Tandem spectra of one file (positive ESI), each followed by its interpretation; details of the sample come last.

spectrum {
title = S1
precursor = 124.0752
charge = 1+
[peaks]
124.0754 : 100 [precursor]
83.0489 : 18 [C5H7O+ (loss of C2H3N)]
84.0327 : 4
82.9350 : 3
}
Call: Composition C7H10NO+; not identified further. Confidence 0.97. RT 9.4 min.

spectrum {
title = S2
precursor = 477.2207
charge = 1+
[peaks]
231.0958 : 100 [C9H15N2O5+]
229.1172 : 90 [C10H17N2O4+]
203.1010 : 49 [C8H15N2O4+]
247.1277 : 49 [C10H19N2O5+]
360.1424 : 44
140.0653 : 22
84.0368 : 20
477.2195 : 14 [precursor]
102.0472 : 14 [C8H6+•]
232.0990 : 11
230.1190 : 10
183.1123 : 10 [C9H15N2O2+]
118.0800 : 10
159.0708 : 8
459.2042 : 8 [C19H31N4O9+ (loss of H2O)]
168.0618 : 7 [C3H10N3O5+]
248.1307 : 6
376.1687 : 6 [C15H26N3O8+]
259.0907 : 6 [C10H15N2O6+]
167.0770 : 6
204.1021 : 6
213.0828 : 6 [C4H13N4O6+]
101.0638 : 5
158.0789 : 5
185.0887 : 5
142.0836 : 5
187.0671 : 4
}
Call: Likely formula C19H32N4O10 ([M+H]+, ion C19H33N4O10+). Confidence 0.91. RT 0.6 min.
Structure candidates for C19H32N4O10 [M+H]+, most likely first: CC(C)C(NC(=O)C(CCC(=O)O)NC(=O)C(CCC(=O)O)NC(=O)C(N)C(C)O)C(=O)O (in silico) 0.13; other 0.87

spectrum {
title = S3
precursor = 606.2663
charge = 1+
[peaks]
606.2664 : 100 [precursor]
217.0826 : 63
245.0728 : 56
84.0359 : 50
231.0985 : 36
102.0487 : 33
475.1754 : 33
376.1768 : 32
588.2550 : 27 [C31H35FN7O2S+ (loss of H2O)]
203.0997 : 20 [C9H16FN2S+]
476.1660 : 14
219.0726 : 13
197.1250 : 12 [C8H15N5O+•]
203.1206 : 11 [C9H19N2OS+]
242.8581 : 10
429.1759 : 10
199.0682 : 10 [C9H12FN2S+]
134.0368 : 10
185.0919 : 10 [C8H13N2O3+]
477.1747 : 10
488.3725 : 10
129.0602 : 9
389.2824 : 9
505.2200 : 9 [C27H30FN6OS+]
171.1003 : 9
222.0788 : 9
188.0947 : 8
204.1090 : 8 [C6H14N5O3+]
227.0611 : 8
267.0568 : 8
361.7136 : 8
378.1838 : 8
457.1534 : 8
133.0571 : 8
195.0749 : 8 [C9H11N2O3+]
543.2477 : 8 [C30H32FN6O3+ (loss of CH5NS)]
}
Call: Formula C31H36FN7O3S ([M+H]+), rings plus double bonds: 17. No structure assigned. RT 1.4 min.

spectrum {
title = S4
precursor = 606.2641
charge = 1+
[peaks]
475.1707 : 100
203.1015 : 85 [C8H15N2O4+]
231.0978 : 77
606.2673 : 65 [precursor]
245.0733 : 60
346.1255 : 58
376.1679 : 38
588.2559 : 29 [C28H33F3N7O4+ (loss of H2O)]
217.0791 : 25
243.1378 : 24
185.0859 : 21
476.1679 : 19
261.1463 : 17
140.0641 : 15
132.0950 : 12
168.0602 : 12
181.0545 : 12
84.0381 : 12
347.1254 : 12
447.1610 : 10
358.1638 : 10
199.0683 : 10
377.1685 : 10
102.0483 : 9
204.1044 : 9
98.0151 : 9 [C3HFN3+]
227.0655 : 9
359.1703 : 9
493.1706 : 9
457.1666 : 8
570.2469 : 8
326.1557 : 8
218.0793 : 7
137.0691 : 7
82.0238 : 7
458.1613 : 7
}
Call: C28H35F3N7O5+ fits the precursor and fragments; [M+H]+ of C28H34F3N7O5. Structure not assigned. RT 1.8 min.

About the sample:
Source given for the study: Homo sapiens
MS platform: maXis
Preparation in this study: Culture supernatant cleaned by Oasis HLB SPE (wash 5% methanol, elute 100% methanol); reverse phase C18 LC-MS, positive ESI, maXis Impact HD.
Run details: material: culture supernatant; setting: aerobic; method: C18 reverse phase, positive ESI, maXis Impact HD; extract: SPE, 100% methanol elution; strain: Citrobacter sp. 30 2; medium: tryptic soy broth
Dataset: HMP cultures full set
Keywords: bacteria, cultures, gut
